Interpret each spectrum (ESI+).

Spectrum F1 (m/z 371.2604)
strong (>30%): 353.248 [C24H33O2+ (loss of H2O)] 371.259 [C24H35O3+ precursor]
medium (5-30%): 123.119 [C9H15+] 131.086 [C10H11+] 143.088 [C11H11+] 145.105 157.103 [C12H13+] 159.118 [C12H15+] 169.101 [C13H13+] 183.113 185.135 [C14H17+ (loss of C10H18O3)] 227.148 261.191 335.238 [C24H31O+ (loss of 2 H2O)] 341.250 [C23H33O2+ (loss of CH2O)] 343.265 [C23H35O2+ (loss of CO)] 354.255 355.267 356.266 369.230 369.267
weak (<5%): 86.096 132.082 199.149 [C15H19+ (loss of C9H16O3)] 211.151 [C16H19+ (loss of C8H16O3)] 223.152 237.171 252.193
Annotation: Ion formula C24H35O3+; adduct and structure open. Retention time: 255 s.

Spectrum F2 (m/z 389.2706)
strong (>30%): 353.249 [C24H33O2+ (loss of 2 H2O)] 371.260 [C24H35O3+ (loss of H2O)] 389.270 [C24H37O4+ precursor]
medium (5-30%): 145.104 [C11H13+] 157.103 [C12H13+] 159.121 335.236 [C24H31O+ (loss of 3 H2O)] 354.253 372.263 387.251
weak (<5%): 121.100 [C9H13+] 147.118 169.102 171.117 175.115 177.128 197.134 [C15H17+ (loss of C9H20O4)] 211.149 [C16H19+ (loss of C8H18O4)] 271.170 317.220 343.264 [C23H35O2+ (loss of CH2O2)] 355.260 369.243 373.265
Annotation: Ion formula C24H37O4+; adduct and structure open. Likely class: Steroids and steroid derivatives. Retention time: 255 s.

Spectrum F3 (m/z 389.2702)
strong (>30%): 335.242 [C24H31O+ (loss of 3 H2O)] 353.249 [C24H33O2+ (loss of 2 H2O)] 371.260 [C24H35O3+ (loss of H2O)] 389.270 [C24H37O4+ precursor]
medium (5-30%): 135.083 [C9H11O+] 135.120 147.119 [C11H15+] 175.112 [C12H15O+] 197.135 [C15H17+ (loss of C9H20O4)] 199.151 [C15H19+ (loss of C9H18O4)] 211.147 [C16H19+ (loss of C8H18O4)] 221.132 229.168 233.157 [C15H21O2+ (loss of C9H16O2)] 235.169 [C15H23O2+ (loss of C9H14O2)] 237.171 252.189 253.200 271.167 289.180 [C18H25O3+ (loss of C6H12O)] 290.183 293.227 [C22H29+ (loss of C2H8O4)] 307.192 [C18H27O4+ (loss of C6H10)] 354.249 369.243 370.239 372.255 387.258
Annotation: Ion formula C24H37O4+; adduct and structure open. Likely class: Steroids and steroid derivatives. Retention time: 230 s.

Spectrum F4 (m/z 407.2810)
strong (>30%): 353.251 [C24H33O2+ (loss of 3 H2O)] 369.245 370.254 371.260 [C24H35O3+ (loss of 2 H2O)] 389.272 [C24H37O4+ (loss of H2O)] 405.265
medium (5-30%): 123.085 133.103 [C10H13+] 145.104 [C11H13+] 147.120 159.120 169.108 185.134 [C14H17+] 195.124 [C8H19O5+] 209.134 [C16H17+ (loss of C8H22O5)] 211.151 [C16H19+ (loss of C8H20O5)] 233.156 [C15H21O2+ (loss of C9H18O3)] 239.159 277.218 [C18H29O2+ (loss of C6H10O3)] 290.185 295.172 335.238 [C24H31O+ (loss of H8O4)] 351.230 354.263 371.223 387.257 390.203 390.301
Annotation: Ion formula C24H39O5+; adduct and structure open. Retention time: 241 s.

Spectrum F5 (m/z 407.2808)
strong (>30%): 353.249 [C24H33O2+ (loss of 3 H2O)] 371.260 [C24H35O3+ (loss of 2 H2O)] 372.261 389.278
medium (5-30%): 133.102 [C10H13+] 135.119 [C10H15+] 148.077 157.104 159.118 [C12H15+] 161.133 [C12H17+] 169.085 169.105 187.111 [C13H15O+] 211.150 [C16H19+ (loss of C8H20O5)] 239.164 [C14H23O3+ (loss of C10H16O2)] 247.176 253.199 291.203 335.240 [C24H31O+ (loss of H8O4)] 354.251 369.247 372.226 388.215 388.249 389.161 390.277 405.248 407.282 [C24H39O5+ precursor]
Annotation: Ion formula C24H39O5+; adduct and structure open. Retention time: 229 s.

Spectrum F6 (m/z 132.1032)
strong (>30%): 86.097 [C5H12N+ (loss of CH2O2)] 132.103 [C6H14NO2+ precursor]
weak (<5%): 87.101 113.958
Annotation: C6H14NO2+; most likely C6H13NO2 as [M+H]+. No structure assigned. Likely class: Carboxylic acids and derivatives. Retention time: 254 s.
Possible structures for C6H13NO2 [M+H]+ (probability): Isoleucine, CCC(C)C(N)C(=O)O: 30%; Leucine, CC(C)CC(N)C(=O)O: 6%; not listed: 64%

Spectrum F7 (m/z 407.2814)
strong (>30%): 353.250 [C24H33O2+ (loss of 3 H2O)] 371.261 [C24H35O3+ (loss of 2 H2O)] 372.261 389.269 [C24H37O4+ (loss of H2O)]
medium (5-30%): 86.096 123.081 [C8H11O+] 143.085 [C11H11+] 145.105 147.118 [C11H15+] 183.119 [C14H15+] 197.101 197.134 [C15H17+] 207.145 209.136 [C16H17+ (loss of C8H22O5)] 211.149 [C16H19+ (loss of C8H20O5)] 245.159 271.170 277.227 289.188 293.207 295.198 335.236 [C24H31O+ (loss of H8O4)] 354.254 387.262 390.202 390.276 405.272 407.276
Annotation: Ion formula C24H39O5+; adduct and structure open. Retention time: 229 s.

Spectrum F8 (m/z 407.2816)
strong (>30%): 353.250 [C24H33O2+ (loss of 3 H2O)] 371.258 [C24H35O3+ (loss of 2 H2O)] 389.272 [C24H37O4+ (loss of H2O)] 407.285 [C24H39O5+ precursor]
medium (5-30%): 109.102 [C8H13+] 116.070 120.082 121.101 [C9H13+] 131.088 135.084 135.117 [C10H15+] 147.116 169.087 [C9H13O3+] 171.119 [C13H15+] 175.113 [C12H15O+] 193.123 [C12H17O2+] 199.150 [C15H19+] 211.150 [C16H19+ (loss of C8H20O5)] 229.164 231.153 233.155 [C15H21O2+ (loss of C9H18O3)] 275.167 [C17H23O3+ (loss of C7H16O2)] 277.215 [C18H29O2+ (loss of C6H10O3)] 292.203 335.233 351.235 387.248 390.275
Annotation: Level 4: C24H39O5+. Retention time: 239 s.

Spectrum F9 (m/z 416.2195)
strong (>30%): 126.092 [C7H12NO+] 154.088 [C8H12NO2+] 301.156 [C17H21N2O3+ (loss of C5H9NO2)]
medium (5-30%): 86.096 [C5H12N+] 116.072 [C5H10NO2+] 182.116 273.162 [C16H21N2O2+ (loss of C6H9NO3)] 295.205 302.159 414.220 414.262 414.309 416.222 [C22H30N3O5+ precursor]
weak (<5%): 155.092 303.167 317.216
Annotation: C22H30N3O5+; most likely C22H29N3O5 as [M+H]+. No structure assigned. Retention time: 224 s.

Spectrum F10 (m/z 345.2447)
strong (>30%): 327.234 [C22H31O2+ (loss of H2O)]
medium (5-30%): 95.083 119.085 [C9H11+] 137.097 [C9H13O+] 145.101 [C11H13+] 147.117 [C11H15+ (loss of C11H18O3)] 153.093 [C9H13O2+ (loss of C13H20O)] 157.103 [C12H13+ (loss of C10H20O3)] 159.117 [C12H15+ (loss of C10H18O3)] 161.134 [C12H17+ (loss of C10H16O3)] 171.127 173.132 [C13H17+ (loss of C9H16O3)] 180.102 193.128 199.145 203.123 213.163 [C16H21+ (loss of C6H12O3)] 253.195 [C19H25+ (loss of C3H8O3)] 254.202 271.203 281.229 [C21H29+ (loss of CH2O2 + H2O)] 283.249 298.237 299.240 [C21H31O+ (loss of CH2O2)] 309.231 327.200 328.235 345.245 [C22H33O3+ precursor]
Annotation: Ion formula C22H33O3+; adduct and structure open. Retention time: 266 s.

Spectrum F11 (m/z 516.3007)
strong (>30%): 126.023 [C2H8NO3S+] 462.269 [C26H40NO4S+ (loss of 3 H2O)] 480.278 [C26H42NO5S+ (loss of 2 H2O)]
medium (5-30%): 145.102 [C11H13+] 147.118 [C11H15+] 159.118 [C12H15+] 161.133 [C12H17+] 185.135 208.064 213.164 [C16H21+] 319.245 337.254 [C24H33O+ (loss of C2H13NO6S)] 355.266 463.272 481.283 482.280 498.290 516.308 [C26H46NO7S+ precursor]
weak (<5%): 171.121 175.113 [C12H15O+] 175.149 [C13H19+] 229.160 [C16H21O+] 241.163 251.180 288.128 [C13H22NO4S+] 300.128 [C14H22NO4S+] 309.260 499.292
Annotation: Formula C26H45NO7S, ion [M+H]+. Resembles taurohyocholic acid (CC(CCC(=O)NCCS(=O)(=O)O)C1CCC2C3C(O)C(O)C4CC(O)CCC4(C)C3CCC12C) but not peak for peak; possibly an isomer. Alternative with the same formula: Taurocholic acid (CC(CCC(O)=NCCS(=O)(=O)O)C1CCC2C3C(O)CC4CC(O)CCC4(C)C3CC(O)C12C). Retention time: 233 s.

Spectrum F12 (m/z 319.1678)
strong (>30%): 148.077 [C9H10NO+ (loss of C8H13NO3)] 166.087 [C9H12NO2+ (loss of C8H11NO2)] 194.083 [C10H12NO3+ (loss of C7H11NO)] 273.164 [C16H21N2O2+ (loss of CH2O2)] 301.156 [C17H21N2O3+ (loss of H2O)] 319.169 [C17H23N2O4+ precursor]
medium (5-30%): 134.062 [C8H8NO+ (loss of C9H15NO3)] 135.069 167.094 176.072 [C10H10NO2+ (loss of C7H13NO2)] 176.145 [C12H18N+ (loss of C5H5NO4)] 195.085 221.152 226.146 [C12H20NO3+ (loss of C5H3NO)] 291.171 [C16H23N2O3+ (loss of CO)] 292.176 299.141 302.157 303.135 [C16H19N2O4+ (loss of CH4)]
weak (<5%): 124.069 131.085 149.078 177.079 239.162 274.147 [C16H20NO3+ (loss of CH3NO)] 283.117 302.104 317.220
Annotation: C17H23N2O4+; most likely C17H22N2O4 as [M+H]+. No structure assigned. Retention time: 225 s.

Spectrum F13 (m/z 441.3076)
strong (>30%): 215.142 441.309 [C22H41N4O5+ precursor]
medium (5-30%): 86.096 [C5H12N+] 216.145 439.187 439.233
weak (<5%): 199.180 352.235 369.246 389.263 439.316
Annotation: C22H41N4O5+; most likely C22H40N4O5 as [M+H]+. No structure assigned. Likely class: Polypeptides. Retention time: 241 s.
Possible structures for C22H40N4O5 [M+H]+ (probability): CC(C)CC(N)C(=O)NC(CC(C)C)C(=O)N1CCCC1C(=O)NC(C(=O)O)C(C)C (in silico): 5%; CCC(C)C(NC(=O)C(N)CC(C)C)C(=O)N1CCCC1C(=O)NC(C(=O)O)C(C)C (in silico): 3%; CCC(C)C(N)C(=O)NC(CC(C)C)C(=O)N1CCCC1C(=O)NC(C(=O)O)C(C)C (in silico): 3%; not listed: 89%

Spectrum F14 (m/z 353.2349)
strong (>30%): 317.214 [C20H29O3+ (loss of 2 H2O)] 335.226 [C20H31O4+ (loss of H2O)] 353.234 [C20H33O5+ precursor]
medium (5-30%): 83.049 [C5H7O+] 93.070 [C7H9+] 99.080 [C6H11O+] 101.061 [C5H9O2+] 111.044 [C6H7O2+] 117.072 [C9H9+] 129.055 [C6H9O3+] 157.102 [C12H13+ (loss of C8H20O5)] 173.135 [C13H17+ (loss of C7H16O5)] 181.087 [C10H13O3+ (loss of C10H20O2)] 185.099 [C13H13O+ (loss of C7H20O4)] 189.167 [C14H21+ (loss of C6H12O5)] 191.144 [C13H19O+ (loss of C7H14O4)] 207.177 [C14H23O+ (loss of C6H10O4)] 299.204 [C20H27O2+ (loss of 3 H2O)] 318.218 336.223 351.242
weak (<5%): 91.055 [C7H7+] 102.062 105.072 [C8H9+] 119.088 147.067 [C6H11O4+] 215.144 281.196
Annotation: Ion formula C20H33O5+; adduct and structure open. Retention time: 251 s.

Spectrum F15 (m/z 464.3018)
strong (>30%): 464.300 [C24H43NNaO6+ precursor]
medium (5-30%): 86.096 [C5H12N+] 159.119 [C12H15+] 203.150 428.284 429.285 446.293 [C24H41NNaO5+ (loss of H2O)] 448.320 462.283
weak (<5%): 121.099 155.087 [C12H11+] 158.106 171.121 175.150 [C13H19+] 185.137 192.102 204.109 267.138 271.210 322.707 334.185 341.246 353.242 354.248 [C23H32NO2+ (loss of CH11NaO4)] 382.280 400.286 [C23H39NNaO3+ (loss of CH2O2 + H2O)] 420.291 462.227
Annotation: Ion formula C24H43NNaO6+; adduct and structure open. Another ion of the same compound would help confirm this. Retention time: 250 s.

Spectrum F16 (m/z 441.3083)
strong (>30%): 215.142 [C10H19N2O3+]
medium (5-30%): 86.097 [C5H12N+] 199.180 [C11H23N2O+] 216.145 369.243 [C19H33N2O5+ (loss of C3H8N2)] 441.309 [C22H41N4O5+ precursor]
weak (<5%): 169.132 227.179 439.178 439.233 439.282
Annotation: C22H41N4O5+; most likely C22H40N4O5 as [M+H]+. No structure assigned. Likely class: Polypeptides. Retention time: 240 s.
Possible structures for C22H40N4O5 [M+H]+ (probability): CC(C)CC(N)C(=O)NC(CC(C)C)C(=O)N1CCCC1C(=O)NC(C(=O)O)C(C)C (in silico): 5%; CCC(C)C(NC(=O)C(N)CC(C)C)C(=O)N1CCCC1C(=O)NC(C(=O)O)C(C)C (in silico): 3%; CCC(C)C(N)C(=O)NC(CC(C)C)C(=O)N1CCCC1C(=O)NC(C(=O)O)C(C)C (in silico): 3%; not listed: 89%

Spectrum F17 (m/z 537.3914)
strong (>30%): 537.392 [C30H53N2O6+ precursor]
medium (5-30%): 84.081 [C5H10N+] 129.104 [C6H13N2O+] 130.090 147.115 [C6H15N2O2+] 148.005 481.287 483.359 [C30H47N2O3+ (loss of 3 H2O)] 499.296 501.370 [C30H49N2O4+ (loss of 2 H2O)] 519.379 [C30H51N2O5+ (loss of H2O)] 520.382 535.377
weak (<5%): 120.083 [C8H10N+] 126.022 136.078 173.129 [C8H17N2O2+] 175.117 197.138 219.151 [C13H19N2O+] 338.254 [C16H36NO6+ (loss of C14H17N)] 355.268 482.278 484.240 499.761 520.285 534.339 535.233
Annotation: Ion formula C30H53N2O6+; adduct and structure open. Likely class: Steroids and steroid derivatives. Retention time: 232 s.
Possible structures for C30H52N2O6 [M+H]+ (probability): Lys-bMCA, CC(CCC(=O)NC(CCCCN)C(=O)O)C1CCC2C3C(O)C(O)C4CC(O)CCC4(C)C3CCC12C (in silico): 5%; CC(CCC(=O)NCCCCC(N)C(=O)O)C1CCC2C3C(O)C(O)C4CC(O)CCC4(C)C3CCC12C (in silico): 3%; Lys-CA, CC(CCC(=O)NC(CCCCN)C(=O)O)C1CCC2C3C(O)CC4CC(O)CCC4(C)C3CC(O)C12C: 3%; not listed: 89%

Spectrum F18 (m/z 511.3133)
strong (>30%): 126.024 154.124 [C9H16NO+] 182.119 [C10H16NO2+] 213.127 217.121 [C9H17N2O4+] 396.252 [C20H34N3O5+ (loss of C5H9NO2)] 511.317 [C25H43N4O7+ precursor]
medium (5-30%): 116.070 [C5H10NO2+] 120.084 130.089 [C6H12NO2+] 180.100 [C5H14N3O4+] 183.123 199.151 [C15H19+] 295.201 337.256 353.241 355.263 397.255 449.300 451.165 462.269 480.274 [C24H38N3O7+ (loss of CH5N)] 493.299 [C25H41N4O6+ (loss of H2O)] 495.317 496.269 508.261 508.314 509.326
Annotation: C25H43N4O7+; most likely C25H42N4O7 as [M+H]+. No structure assigned. Retention time: 242 s.

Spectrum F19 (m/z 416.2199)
strong (>30%): 126.093 [C7H12NO+] 154.088 [C8H12NO2+] 301.157 [C17H21N2O3+ (loss of C5H9NO2)] 416.217 [C22H30N3O5+ precursor]
medium (5-30%): 86.097 [C5H12N+] 116.072 [C5H10NO2+] 127.096 182.120 [C10H16NO2+] 213.128 [C15H17O+] 273.163 295.206 302.157 [C21H20NO+ (loss of CH10N2O4)] 414.241
weak (<5%): 126.125 130.068 154.122 155.091 159.115 165.087 172.104 176.147 177.096 201.125 274.165 282.126 381.242 399.181 414.326
Annotation: C22H30N3O5+; most likely C22H29N3O5 as [M+H]+. No structure assigned. Retention time: 223 s.

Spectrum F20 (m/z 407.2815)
strong (>30%): 227.144 335.233 341.244 353.247 [C24H33O2+ (loss of 3 H2O)] 371.259 [C24H35O3+ (loss of 2 H2O)] 389.269 [C24H37O4+ (loss of H2O)] 390.286 407.286 [C24H39O5+ precursor]
medium (5-30%): 101.061 [C5H9O2+] 147.117 [C11H15+] 157.107 159.121 163.113 [C11H15O+] 175.112 [C12H15O+] 211.149 [C16H19+ (loss of C8H20O5)] 212.152 230.119 243.174 [C17H23O+ (loss of C7H16O4)] 273.185 [C18H25O2+ (loss of C6H14O3)] 277.217 [C18H29O2+ (loss of C6H10O3)] 293.218 354.250 355.264 372.262 387.257 388.282 405.201 405.267
Annotation: Ion formula C24H39O5+; adduct and structure open. Likely class: Steroids and steroid derivatives. Retention time: 238 s.

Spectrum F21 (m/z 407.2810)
strong (>30%): 353.251 [C24H33O2+ (loss of 3 H2O)] 371.258 [C24H35O3+ (loss of 2 H2O)] 388.256 389.271 [C24H37O4+ (loss of H2O)] 407.280 [C24H39O5+ precursor]
medium (5-30%): 81.068 133.102 [C10H13+] 147.090 147.117 [C11H15+] 159.117 [C12H15+] 169.104 173.135 [C13H17+] 193.123 [C12H17O2+] 211.148 [C16H19+ (loss of C8H20O5)] 221.159 227.181 [C17H23+ (loss of C7H16O5)] 229.169 239.176 249.191 309.205 [C18H29O4+ (loss of C6H10O)] 327.233 [C22H31O2+ (loss of C2H8O3)] 369.243 371.191 372.264 389.184 390.271 405.220 405.274
Annotation: Ion formula C24H39O5+; adduct and structure open. Retention time: 226 s.

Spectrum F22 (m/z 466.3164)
strong (>30%): 412.280 430.296 [C26H40NO4+ (loss of 2 H2O)] 431.301 448.306 [C26H42NO5+ (loss of H2O)] 464.294
medium (5-30%): 76.041 [C2H6NO2+] 143.087 [C11H11+] 145.102 [C11H13+] 157.105 159.121 163.115 171.119 [C13H15+] 173.136 181.170 209.167 210.173 275.203 [C18H27O2+ (loss of C8H17NO4)] 285.189 320.249 337.250 345.147 355.264 [C24H35O2+ (loss of C2H9NO4)] 371.267 409.265 413.286 446.286 463.203 466.320 [C26H44NO6+ precursor]
Annotation: Ion formula C26H44NO6+; adduct and structure open. Retention time: 265 s.

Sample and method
Sample origin: Mus musculus
Mass spectrometer: maXis
Run details: method: reverse phase C18, ESI positive, maXis Impact HD; material: feces; genotype: Cd8a knockout; time: 11 months; health: NASH, HCC, CD8KO; treatment: high-fat diet; antibiotics: none; extract: ethanol-water (9:1); strain: C57Bl/6
Study: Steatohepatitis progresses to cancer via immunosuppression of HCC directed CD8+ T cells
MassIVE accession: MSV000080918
